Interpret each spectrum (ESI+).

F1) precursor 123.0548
- 44.011 (44)
- 50.014 (64)
- 51.022 (153) "C4H3+ (loss of C2H4N2O)"
- 52.018 (471) "C3H2N+ (loss of C3H5NO)"
- 52.030 (210)
- 53.038 (999) "C4H5+ (loss of C2H2N2O)"
- 54.035 (64)
- 55.934 (74)
- 67.041 (55)
- 78.034 (865) "C5H4N+ (loss of CH3NO)"
- 79.041 (164)
- 80.049 (668) "C5H6N+ (loss of HNCO)"
- 81.937 (36)
- 102.940 (29)
- 123.054 (61) "C6H7N2O+ (precursor)"
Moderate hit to Nicotinamide, N=C(O)c1cccnc1; C6H6N2O as [M+H]+. The formula is firmer than the structure. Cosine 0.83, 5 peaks. RT = 2.0 min

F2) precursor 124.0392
- 53.038 (140) "C4H5+ (loss of C2HNO2)"
- 78.034 (783) "C5H4N+ (loss of CH2O2)"
- 79.041 (31)
- 80.049 (999) "C5H6N+ (loss of CO2)"
- 81.052 (22)
- 106.028 (72) "C6H4NO+ (loss of H2O)"
- 122.023 (23)
- 124.039 (693) "C6H6NO2+ (precursor)"
C6H5NO2, seen as [M+H]+. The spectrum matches nicotinic acid, O=C(O)c1cccnc1 (MSI level 2). Belongs to Organoheterocyclic compounds / Pyridines and derivatives. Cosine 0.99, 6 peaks. RT = 2.0 min

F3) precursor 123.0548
- 53.038 (133) "C4H5+ (loss of C2H2N2O)"
- 78.033 (305) "C5H4N+ (loss of CH3NO)"
- 80.049 (999) "C5H6N+ (loss of HNCO)"
- 80.095 (25)
- 96.045 (60) "C5H6NO+ (loss of HCN)"
- 106.028 (47) "C6H4NO+ (loss of NH3)"
- 123.055 (373) "C6H7N2O+ (precursor)"
[M+H]+ of Nicotinamide (C6H6N2O); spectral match. N=C(O)c1cccnc1. Compound class: Organoheterocyclic compounds > Pyridines and derivatives. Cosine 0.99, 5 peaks. RT = 2.0 min

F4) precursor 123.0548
- 51.022 (237) "C4H3+ (loss of C2H4N2O)"
- 52.018 (191) "C3H2N+ (loss of C3H5NO)"
- 52.029 (57)
- 53.038 (999) "C4H5+ (loss of C2H2N2O)"
- 53.076 (22)
- 78.034 (555) "C5H4N+ (loss of CH3NO)"
- 79.041 (106)
- 80.049 (653) "C5H6N+ (loss of HNCO)"
Neutral formula C6H6N2O ([M+H]+); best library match Nicotinamide, SMILES N=C(O)c1cccnc1. Compound class: Pyridines and derivatives. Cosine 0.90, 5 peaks. RT = 2.0 min

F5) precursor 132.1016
- 41.038 (698) "C3H5+ (loss of C3H9NO2)"
- 42.034 (37)
- 43.018 (62) "C2H3O+ (loss of C4H11NO)"
- 43.054 (506) "C3H7+ (loss of C3H7NO2)"
- 44.049 (999) "C2H6N+ (loss of C4H8O2)"
- 45.033 (102) "C2H5O+ (loss of C4H9NO)"
- 55.054 (24)
- 56.049 (241) "C3H6N+ (loss of C3H8O2)"
- 57.057 (193)
- 58.064 (31)
- 69.070 (27)
Ion C6H14NO2+, likely [M+H]+ of C6H13NO2; structure open. Likely class: Carboxylic acids and derivatives. RT = 2.0 min.
Possible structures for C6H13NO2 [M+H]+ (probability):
40% Leucine, CC(C)CC(N)C(=O)O
20% Isoleucine, CCC(C)C(N)C(=O)O
40% other

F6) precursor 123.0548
- 53.038 (100) "C4H5+ (loss of C2H2N2O)"
- 77.038 (24)
- 78.034 (296) "C5H4N+ (loss of CH3NO)"
- 79.041 (24)
- 80.050 (999) "C5H6N+ (loss of HNCO)"
- 80.096 (24)
- 96.044 (43) "C5H6NO+ (loss of HCN)"
- 106.028 (79) "C6H4NO+ (loss of NH3)"
- 123.055 (366) "C6H7N2O+ (precursor)"
Neutral formula C6H6N2O ([M+H]+); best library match Nicotinamide, SMILES N=C(O)c1cccnc1. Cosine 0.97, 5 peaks. RT = 2.0 min

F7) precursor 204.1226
- 60.080 (230) "C3H10N+"
- 85.028 (999) "C4H5O2+"
- 144.101 (63) "C7H14NO2+ (loss of C2H4O2)"
- 145.049 (236) "C6H9O4+ (loss of C3H9N)"
- 158.118 (57) "C8H16NO2+ (loss of CH2O2)"
- 204.123 (914) "C9H18NO4+ (precursor)"
The ion is C9H18NO4+. Likely class: Carboxylic acids and derivatives. RT = 2.0 min

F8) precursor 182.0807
- 91.054 (55) "C7H7+ (loss of C2H5NO3)"
- 95.049 (38) "C6H7O+ (loss of C3H5NO2)"
- 119.049 (190) "C8H7O+ (loss of CH5NO2)"
- 122.060 (27)
- 123.044 (276) "C7H7O2+ (loss of C2H5NO)"
- 136.076 (999) "C8H10NO+ (loss of CH2O2)"
- 136.120 (24)
- 147.044 (226) "C9H7O2+ (loss of H2O + NH3)"
- 150.055 (145)
- 165.055 (573) "C9H9O3+ (loss of NH3)"
- 182.081 (66) "C9H12NO3+ (precursor)"
Putatively Tyrosine (C9H11NO3, [M+H]+): NC(Cc1ccc(O)cc1)C(=O)O Regioisomers cannot be ruled out by MS2. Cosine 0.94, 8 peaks. RT = 2.0 min

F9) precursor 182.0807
- 77.039 (63)
- 81.937 (25)
- 83.930 (32)
- 87.044 (29)
- 91.054 (999) "C7H7+ benzyl/tropylium"
- 91.091 (24)
- 92.058 (59)
- 94.063 (23)
- 95.048 (307) "C6H7O+ (loss of C3H5NO2)"
- 103.053 (56) "C8H7+ (loss of CH5NO3)"
- 106.063 (47)
- 107.050 (71)
- 109.063 (34)
- 118.065 (58) "C8H8N+ (loss of CH2O2 + H2O)"
- 119.049 (765) "C8H7O+ (loss of CH5NO2)"
- 121.065 (24)
- 122.059 (20)
- 123.044 (708) "C7H7O2+ (loss of C2H5NO)"
- 136.075 (751) "C8H10NO+ tyrosine immonium"
- 137.079 (22)
- 147.045 (116)
- 150.053 (77)
- 155.055 (35)
- 164.029 (26)
- 182.081 (21) "C9H12NO3+ (precursor)"
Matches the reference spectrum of Tyrosine. Formula C9H11NO3, ion [M+H]+, structure NC(Cc1ccc(O)cc1)C(=O)O. Belongs to Carboxylic acids and derivatives. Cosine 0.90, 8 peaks. RT = 2.0 min

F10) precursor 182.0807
- 41.037 (47)
- 42.033 (26)
- 43.017 (33)
- 53.021 (24)
- 53.037 (22)
- 56.941 (20)
- 65.038 (326) "C5H5+"
- 67.054 (25)
- 77.038 (525) "C6H5+"
- 79.054 (53) "C6H7+"
- 91.054 (999) "C7H7+ (loss of C2H5NO3)"
- 91.090 (32)
- 92.058 (39)
- 94.041 (28)
- 95.048 (106) "C6H7O+ (loss of C3H5NO2)"
- 106.064 (26)
- 107.049 (261) "C7H7O+ (loss of C2H5NO2)"
- 119.049 (27)
The ion is C9H12NO3+. RT = 2.0 min

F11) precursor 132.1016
- 41.038 (891) "C3H5+ (loss of C3H9NO2)"
- 43.017 (38)
- 43.054 (444) "C3H7+ (loss of C3H7NO2)"
- 44.049 (999) "C2H6N+ (loss of C4H8O2)"
- 45.033 (70) "C2H5O+ (loss of C4H9NO)"
- 55.018 (33)
- 55.054 (21)
- 56.049 (246) "C3H6N+ (loss of C3H8O2)"
- 57.057 (205)
- 69.069 (31)
Ion C6H14NO2+, likely [M+H]+ of C6H13NO2; structure open. Likely class: Carboxylic acids and derivatives. RT = 2.1 min.
Possible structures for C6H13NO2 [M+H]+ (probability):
40% Leucine, CC(C)CC(N)C(=O)O
20% Isoleucine, CCC(C)C(N)C(=O)O
40% other

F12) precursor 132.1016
- 41.038 (868) "C3H5+ (loss of C3H9NO2)"
- 42.033 (24)
- 43.054 (304) "C3H7+ (loss of C3H7NO2)"
- 44.049 (999) "C2H6N+ (loss of C4H8O2)"
- 45.033 (26)
- 55.017 (42) "C3H3O+ (loss of C3H11NO)"
- 55.054 (27)
- 56.049 (231) "C3H6N+ (loss of C3H8O2)"
- 57.057 (193)
Ion C6H14NO2+, likely [M+H]+ of C6H13NO2; structure open. Likely class: Carboxylic acids and derivatives. RT = 2.1 min.
Possible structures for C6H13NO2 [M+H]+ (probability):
40% Leucine, CC(C)CC(N)C(=O)O
20% Isoleucine, CCC(C)C(N)C(=O)O
40% other

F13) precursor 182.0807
- 43.018 (58) "C2H3O+"
- 65.038 (77) "C5H5+"
- 83.986 (74)
- 95.048 (107) "C6H7O+ (loss of C3H5NO2)"
- 97.967 (50)
- 113.966 (23)
- 119.049 (337) "C8H7O+ (loss of CH5NO2)"
- 121.064 (24)
- 123.044 (225) "C7H7O2+ (loss of C2H5NO)"
- 136.076 (999) "C8H10NO+ (loss of CH2O2)"
- 136.121 (22)
- 147.044 (353) "C9H7O2+ (loss of H2O + NH3)"
- 150.055 (514) "C8H8NO2+ (loss of CH4O)"
- 165.054 (400) "C9H9O3+ (loss of NH3)"
- 182.081 (139) "C9H12NO3+ (precursor)"
The ion is C9H12NO3+. RT = 2.1 min

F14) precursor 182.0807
- 41.038 (135)
- 43.019 (31)
- 51.940 (21)
- 53.039 (194) "C4H5+"
- 53.052 (26)
- 54.033 (28)
- 56.942 (148)
- 65.038 (314) "C5H5+"
- 67.054 (274)
- 70.941 (103)
- 77.038 (567) "C6H5+"
- 77.109 (30)
- 91.054 (999) "C7H7+ (loss of C2H5NO3)"
- 94.041 (63)
- 94.065 (35)
- 94.960 (39)
- 94.998 (107)
- 95.049 (205) "C6H7O+ (loss of C3H5NO2)"
- 107.049 (263) "C7H7O+ (loss of C2H5NO2)"
- 107.071 (27)
- 119.049 (93)
- 122.058 (38)
C9H11NO3, [M+H]+: Tyrosine or an isomer (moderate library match). C(c1ccc(O)cc1)C(N)C(=O)O. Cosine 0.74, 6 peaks. RT = 2.1 min

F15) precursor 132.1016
- 41.038 (961) "C3H5+ (loss of C3H9NO2)"
- 41.063 (24)
- 42.033 (135)
- 43.017 (94) "C2H3O+ (loss of C4H11NO)"
- 43.042 (54)
- 43.054 (347) "C3H7+ (loss of C3H7NO2)"
- 44.049 (999) "C2H6N+ (loss of C4H8O2)"
- 45.033 (157) "C2H5O+ (loss of C4H9NO)"
- 53.037 (33)
- 55.016 (23)
- 55.935 (48)
- 56.049 (244) "C3H6N+ (loss of C3H8O2)"
- 57.057 (273)
- 67.052 (44)
- 69.070 (24)
- 70.065 (41) "C4H8N+ (loss of C2H6O2)"
- 73.065 (43) "C4H9O+ (loss of C2H5NO)"
- 90.903 (27)
Ion C6H14NO2+, likely [M+H]+ of C6H13NO2; structure open. RT = 2.1 min.
Possible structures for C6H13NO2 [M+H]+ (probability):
40% Leucine, CC(C)CC(N)C(=O)O
20% Isoleucine, CCC(C)C(N)C(=O)O
40% other

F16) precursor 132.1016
- 40.969 (60)
- 41.038 (859) "C3H5+ (loss of C3H9NO2)"
- 41.064 (22)
- 42.009 (29)
- 42.033 (27)
- 43.053 (253) "C3H7+ (loss of C3H7NO2)"
- 44.049 (999) "C2H6N+ (loss of C4H8O2)"
- 54.033 (60) "C3H4N+ (loss of C3H10O2)"
- 55.018 (69) "C3H3O+ (loss of C3H11NO)"
- 55.054 (21)
- 56.049 (315) "C3H6N+ (loss of C3H8O2)"
- 57.057 (306)
- 68.966 (27)
- 69.068 (46)
- 70.994 (59)
- 72.937 (55)
- 77.039 (58)
Ion C6H14NO2+, likely [M+H]+ of C6H13NO2; structure open. Likely class: Carboxylic acids and derivatives. RT = 2.1 min.
Possible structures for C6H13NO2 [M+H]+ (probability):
40% Leucine, CC(C)CC(N)C(=O)O
20% Isoleucine, CCC(C)C(N)C(=O)O
40% other

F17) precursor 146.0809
- 41.038 (999) "C3H5+"
- 43.017 (925) "C2H3O+"
- 43.041 (42)
- 44.049 (57) "C2H6N+"
- 45.032 (126)
- 55.933 (93)
- 56.048 (406) "C3H6N+ (loss of C3H6O3)"
- 58.065 (843) "C3H8N+ (loss of C3H4O3)"
- 69.034 (422) "C4H5O+ (loss of C2H7NO2)"
- 69.067 (33)
- 77.038 (100)
Ion C6H12NO3+, likely [M+H]+ of C6H11NO3; structure open. RT = 2.2 min.
Possible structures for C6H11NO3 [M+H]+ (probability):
6% 2-acetamidobutanoic acid, CCC(NC(C)=O)C(=O)O
6% 4-acetamidobutanoate, CC(=O)NCCCC(=O)O
88% other

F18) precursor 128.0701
- 42.032 (149)
- 69.033 (619) "C4H5O+ (loss of C2H5NO)"
- 69.946 (77)
- 72.937 (65)
- 83.049 (215) "C5H7O+ (loss of CH3NO)"
- 86.060 (999) "C4H8NO+ (loss of C2H2O)"
- 96.961 (169)
- 97.957 (44)
- 128.071 (91) "C6H10NO2+ (precursor)"
The ion is C6H10NO2+. RT = 2.2 min.
Possible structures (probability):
30% 4-acetamidobutanoate, CC(=O)NCCCC(=O)O as [M+H-H2O]+
3% N-[(Z)-2-methyl-3-oxoprop-1-enyl]acetamide, CC(=O)NC=C(C)C=O as [M+H]+
67% other

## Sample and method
Species: Aspergillus section Flavi
MS platform: Agilent Quadrupole Time-of-Flight LC/MS
Material: agar culture plugs
Extract: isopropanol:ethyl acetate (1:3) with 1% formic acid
Medium: Czapek yeast agar (CYA)
Time: 7 days
Project: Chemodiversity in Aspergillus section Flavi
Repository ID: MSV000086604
